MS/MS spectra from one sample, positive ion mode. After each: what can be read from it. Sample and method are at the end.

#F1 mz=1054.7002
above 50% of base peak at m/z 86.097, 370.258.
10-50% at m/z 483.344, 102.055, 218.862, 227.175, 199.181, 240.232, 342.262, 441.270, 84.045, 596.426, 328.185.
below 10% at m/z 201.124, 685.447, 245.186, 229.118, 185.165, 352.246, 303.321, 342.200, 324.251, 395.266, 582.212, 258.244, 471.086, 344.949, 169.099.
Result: Composition C53H96N7O14+; not identified further. Likely class: Carboxylic acids and derivatives. Confidence 0.95. Eluted at 6.0 min.
Peak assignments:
- m/z 84.045 C4H6NO+
- m/z 86.097 C5H12N+
- m/z 102.055 C4H8NO2+
- m/z 185.165 C10H21N2O+
- m/z 199.181 C11H23N2O+
- m/z 201.124 C9H17N2O3+
- m/z 227.175 C12H23N2O2+
- m/z 229.118 C10H17N2O4+
- m/z 240.232 C15H30NO+
- m/z 245.186 C12H25N2O3+
- m/z 258.244 C15H32NO2+
- m/z 324.251 C15H30N7O+
- m/z 342.200 C11H28N5O7+
- m/z 342.262 C15H32N7O2+
- m/z 352.246 C16H30N7O2+
- m/z 370.258 C20H36NO5+
- m/z 395.266 C20H35N4O4+

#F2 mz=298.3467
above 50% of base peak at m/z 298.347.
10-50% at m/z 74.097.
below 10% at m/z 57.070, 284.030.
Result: Composition C20H44N+; not identified further. Likely class: Organonitrogen compounds. Confidence 1.00. Eluted at 5.5 min.
Peak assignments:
- m/z 57.070 C4H9+
- m/z 74.097 C4H12N+
- m/z 298.347 precursor

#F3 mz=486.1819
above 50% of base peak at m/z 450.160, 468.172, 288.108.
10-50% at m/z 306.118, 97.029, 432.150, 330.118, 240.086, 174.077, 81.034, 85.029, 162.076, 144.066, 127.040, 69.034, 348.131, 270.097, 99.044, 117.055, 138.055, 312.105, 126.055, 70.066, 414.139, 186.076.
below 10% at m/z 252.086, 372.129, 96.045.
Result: Composition C18H32NO14+; not identified further. Confidence 0.99. Eluted at 0.3 min.
Peak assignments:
- m/z 69.034 C4H5O+
- m/z 70.066 C4H8N+
- m/z 81.034 C5H5O+
- m/z 85.029 C4H5O2+
- m/z 96.045 C5H6NO+
- m/z 97.029 C5H5O2+
- m/z 99.044 C5H7O2+
- m/z 117.055 C5H9O3+
- m/z 126.055 C6H8NO2+
- m/z 127.040 C6H7O3+
- m/z 138.055 C7H8NO2+
- m/z 144.066 C6H10NO3+
- m/z 162.076 C6H12NO4+
- m/z 174.077 C7H12NO4+
- m/z 186.076 C8H12NO4+
- m/z 252.086 C12H14NO5+
- m/z 288.108 C12H18NO7+
- m/z 306.118 C12H20NO8+
- m/z 372.129 C16H22NO9+
- m/z 414.139 C18H24NO10+
- m/z 432.150 C18H26NO11+
- m/z 450.160 C18H28NO12+
- m/z 468.172 C18H30NO13+

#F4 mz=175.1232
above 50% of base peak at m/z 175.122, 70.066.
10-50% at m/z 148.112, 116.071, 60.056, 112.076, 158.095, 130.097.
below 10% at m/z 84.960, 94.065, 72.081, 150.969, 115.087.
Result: Composition C11H15N2+; not identified further. Confidence 0.95. Eluted at 0.5 min.
Peak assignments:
- m/z 70.066 C4H8N+
- m/z 72.081 C4H10N+
- m/z 94.065 C6H8N+
- m/z 148.112 C10H14N+
- m/z 175.122 precursor

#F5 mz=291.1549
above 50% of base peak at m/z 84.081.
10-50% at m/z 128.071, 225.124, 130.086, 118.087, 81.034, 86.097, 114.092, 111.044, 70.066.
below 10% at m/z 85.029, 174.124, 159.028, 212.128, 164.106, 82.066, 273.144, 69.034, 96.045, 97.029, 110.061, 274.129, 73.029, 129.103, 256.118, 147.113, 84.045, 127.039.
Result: Composition C12H23N2O6+; not identified further. Confidence 1.00. Eluted at 0.3 min.
Peak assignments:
- m/z 69.034 C4H5O+
- m/z 70.066 C4H8N+
- m/z 73.029 C3H5O2+
- m/z 81.034 C5H5O+
- m/z 82.066 C5H8N+
- m/z 84.045 C4H6NO+
- m/z 84.081 C5H10N+
- m/z 85.029 C4H5O2+
- m/z 86.097 C5H12N+
- m/z 96.045 C5H6NO+
- m/z 97.029 C5H5O2+
- m/z 110.061 C6H8NO+
- m/z 111.044 C6H7O2+
- m/z 114.092 C6H12NO+
- m/z 118.087 C5H12NO2+
- m/z 127.039 C6H7O3+
- m/z 128.071 C6H10NO2+
- m/z 129.103 C6H13N2O+
- m/z 130.086 C6H12NO2+
- m/z 147.113 C6H15N2O2+
- m/z 164.106 C10H14NO+
- m/z 212.128 C11H18NO3+
- m/z 225.124 C11H17N2O3+
- m/z 256.118 C12H18NO5+
- m/z 273.144 C12H21N2O5+
- m/z 274.129 C12H20NO6+

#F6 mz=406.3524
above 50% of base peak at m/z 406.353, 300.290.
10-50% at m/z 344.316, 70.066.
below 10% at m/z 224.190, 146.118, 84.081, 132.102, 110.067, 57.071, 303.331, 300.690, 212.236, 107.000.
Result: Composition C22H48NO5+; not identified further. Confidence 0.99. Eluted at 4.2 min.
Peak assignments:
- m/z 57.071 C4H9+
- m/z 70.066 C4H8N+
- m/z 84.081 C5H10N+
- m/z 132.102 C6H14NO2+
- m/z 146.118 C7H16NO2+
- m/z 300.290 C18H38NO2+
- m/z 344.316 C20H42NO3+
- m/z 406.353 precursor

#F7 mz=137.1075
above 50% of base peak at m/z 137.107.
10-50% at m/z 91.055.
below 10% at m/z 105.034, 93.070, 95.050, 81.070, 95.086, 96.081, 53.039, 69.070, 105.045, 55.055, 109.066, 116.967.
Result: Likely formula C8H12N2 ([M+H]+, ion C8H13N2+). Confidence 0.91. Eluted at 0.8 min.
Peak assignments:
- m/z 53.039 C4H5+
- m/z 55.055 C4H7+
- m/z 69.070 C5H9+
- m/z 81.070 C6H9+
- m/z 91.055 C7H7+
- m/z 93.070 C7H9+
- m/z 95.086 C7H11+
- m/z 96.081 C6H10N+
- m/z 137.107 precursor
Structure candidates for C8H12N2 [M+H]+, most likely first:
- NCc1cccc(CN)c1: 32%
- 7,8-diazatricyclo[4.2.2.02,5]dec-7-ene, C1CC2N=NC1C1CCC21: 6%
- 2-methylidene-6,7-diazabicyclo[3.2.2]non-6-ene, C=C1CCC2CCC1N=N2: 3%
- none of these: 59%

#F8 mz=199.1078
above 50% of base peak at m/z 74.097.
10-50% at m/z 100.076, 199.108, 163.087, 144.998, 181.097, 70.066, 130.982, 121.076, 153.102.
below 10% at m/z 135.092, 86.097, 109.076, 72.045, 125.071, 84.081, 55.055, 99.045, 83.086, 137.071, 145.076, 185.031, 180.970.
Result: Likely formula C9H14N2O3 ([M+H]+, ion C9H15N2O3+). Confidence 0.88. Eluted at 0.4 min.
Peak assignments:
- m/z 55.055 C4H7+
- m/z 70.066 C4H8N+
- m/z 72.045 C3H6NO+
- m/z 74.097 C4H12N+
- m/z 84.081 C5H10N+
- m/z 86.097 C5H12N+
- m/z 99.045 C5H7O2+
- m/z 100.076 C5H10NO+
- m/z 109.076 C6H9N2+
- m/z 121.076 C7H9N2+
- m/z 125.071 C6H9N2O+
- m/z 135.092 C8H11N2+
- m/z 153.102 C8H13N2O+
- m/z 163.087 C9H11N2O+
- m/z 181.097 C9H13N2O2+
- m/z 199.108 precursor
Structure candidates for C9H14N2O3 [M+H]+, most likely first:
- 2-Methyl-3-(2',3',4'-trihydroxybutyl)pyrazine, Cc1nccnc1CC(O)C(O)CO: 28%
- OCCc1cnc(CCO)c(CO)n1 (in silico): 5%
- none of these: 67%

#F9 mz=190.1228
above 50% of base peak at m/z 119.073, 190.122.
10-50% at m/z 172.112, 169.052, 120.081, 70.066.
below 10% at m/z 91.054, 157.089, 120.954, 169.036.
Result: Composition C12H16NO+; not identified further. Possibly formed in the source. Confidence 0.99. Eluted at 0.7 min.
Peak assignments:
- m/z 70.066 C4H8N+
- m/z 91.054 C7H7+
- m/z 119.073 C8H9N+•
- m/z 120.081 C8H10N+
- m/z 172.112 C12H14N+
- m/z 190.122 precursor

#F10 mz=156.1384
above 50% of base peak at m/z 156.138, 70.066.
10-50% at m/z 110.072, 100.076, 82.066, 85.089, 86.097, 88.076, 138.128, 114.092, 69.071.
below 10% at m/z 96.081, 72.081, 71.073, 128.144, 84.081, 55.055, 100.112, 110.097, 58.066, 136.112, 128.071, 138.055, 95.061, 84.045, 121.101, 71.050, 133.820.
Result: Composition C9H18NO+; not identified further. Confidence 0.96. Eluted at 0.4 min.
Peak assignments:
- m/z 55.055 C4H7+
- m/z 58.066 C3H8N+
- m/z 69.071 C5H9+
- m/z 70.066 C4H8N+
- m/z 72.081 C4H10N+
- m/z 82.066 C5H8N+
- m/z 84.045 C4H6NO+
- m/z 84.081 C5H10N+
- m/z 86.097 C5H12N+
- m/z 88.076 C4H10NO+
- m/z 96.081 C6H10N+
- m/z 100.076 C5H10NO+
- m/z 100.112 C6H14N+
- m/z 110.097 C7H12N+
- m/z 114.092 C6H12NO+
- m/z 121.101 C9H13+
- m/z 128.144 C8H18N+
- m/z 138.128 C9H16N+
- m/z 156.138 precursor

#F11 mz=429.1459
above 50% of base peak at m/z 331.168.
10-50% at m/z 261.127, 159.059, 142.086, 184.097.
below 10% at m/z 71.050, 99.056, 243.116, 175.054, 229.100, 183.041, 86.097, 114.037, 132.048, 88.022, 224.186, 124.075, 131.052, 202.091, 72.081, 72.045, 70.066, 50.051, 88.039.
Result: Likely formula C15H29N2O8PS ([M+H]+, ion C15H30N2O8PS+). Likely class: Carboxylic acids and derivatives. Confidence 0.96. Eluted at 2.6 min.
Peak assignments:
- m/z 71.050 C4H7O+
- m/z 86.097 C5H12N+
- m/z 88.022 C3H6NS+
- m/z 99.056 C4H7N2O+
- m/z 114.037 C5H8NS+
- m/z 124.075 C7H10NO+
- m/z 132.048 C5H10NOS+
- m/z 142.086 C7H12NO2+
- m/z 159.059 C6H11N2OS+
- m/z 184.097 C9H14NO3+
- m/z 261.127 C11H21N2O3S+
- m/z 331.168 C15H27N2O4S+
Structure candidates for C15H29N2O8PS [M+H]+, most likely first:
- butanoyl-4'-phosphopantetheine, CCCC(=O)SCCNC(=O)CCNC(=O)C(O)C(C)(C)COP(=O)(O)O: 48%
- none of these: 52%

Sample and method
The study covers: Botrytis cinerea, Bacillus subtilis
Acquired on: Q Exactive HF
Sample: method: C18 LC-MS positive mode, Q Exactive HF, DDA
Dataset: Botrytis-Bacillus - Interaction
Keywords: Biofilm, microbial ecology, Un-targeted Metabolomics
